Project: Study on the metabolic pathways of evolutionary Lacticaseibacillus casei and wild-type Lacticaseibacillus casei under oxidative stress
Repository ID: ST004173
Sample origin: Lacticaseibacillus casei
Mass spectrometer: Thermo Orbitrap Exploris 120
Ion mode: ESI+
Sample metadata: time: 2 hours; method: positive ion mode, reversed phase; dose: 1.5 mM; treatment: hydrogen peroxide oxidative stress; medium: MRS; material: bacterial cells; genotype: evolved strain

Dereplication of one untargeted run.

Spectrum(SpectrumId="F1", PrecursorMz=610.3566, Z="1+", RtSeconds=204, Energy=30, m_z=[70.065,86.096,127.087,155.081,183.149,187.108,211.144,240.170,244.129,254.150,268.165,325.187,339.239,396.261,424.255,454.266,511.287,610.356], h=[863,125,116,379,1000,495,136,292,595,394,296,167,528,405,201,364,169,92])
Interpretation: Ion C28H48N7O8+, likely [M+H]+ of C28H47N7O8; structure open. Likely class: Polypeptides. Estimated probability 0.93.
Peak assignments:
70.065 = C4H8N+
86.096 = C5H12N+
127.087 = C6H11N2O+
155.081 = C7H11N2O2+
183.149 = C10H19N2O+
187.108 = C8H15N2O3+
211.144 = C11H19N2O2+
240.170 = C12H22N3O2+
244.129 = C10H18N3O4+
254.150 = C12H20N3O3+
268.165 = C13H22N3O3+
325.187 = C15H25N4O4+
339.239 = C17H31N4O3+
396.261 = C19H34N5O4+
424.255 = C20H34N5O5+ (C8H14N2O3 lost)
454.266 = C21H36N5O6+ (C7H12N2O2 lost)
511.287 = C23H39N6O7+ (C5H9NO lost)
610.356 = C28H48N7O8+ (precursor)

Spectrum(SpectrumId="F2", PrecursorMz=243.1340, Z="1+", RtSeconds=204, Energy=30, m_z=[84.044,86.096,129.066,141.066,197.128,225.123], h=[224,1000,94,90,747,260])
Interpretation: Composition C11H19N2O4+; not identified further. Estimated probability 1.00.
Peak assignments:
84.044 = C4H6NO+ (C7H13NO3 lost)
86.096 = C5H12N+ (C6H7NO4 lost)
129.066 = C5H9N2O2+ (C6H10O2 lost)
141.066 = C6H9N2O2+ (C5H10O2 lost)
197.128 = C10H17N2O2+ (CH2O2 lost)
225.123 = C11H17N2O3+ (H2O lost)

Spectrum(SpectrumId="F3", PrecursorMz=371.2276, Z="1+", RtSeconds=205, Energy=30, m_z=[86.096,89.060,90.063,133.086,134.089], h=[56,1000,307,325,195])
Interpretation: Best structure, with high confidence: Octaethylene glycol, OCCOCCOCCOCCOCCOCCOCCOCCO (C16H34O9, [M+H]+). Estimated probability 0.91.
Peak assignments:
89.060 = C4H9O2+ from *CCOCCO
133.086 = C6H13O3+ from *CCOCCOCCO
Ranked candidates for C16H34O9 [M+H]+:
Octaethylene glycol, OCCOCCOCCOCCOCCOCCOCCOCCO: 91%
none of these: 9%
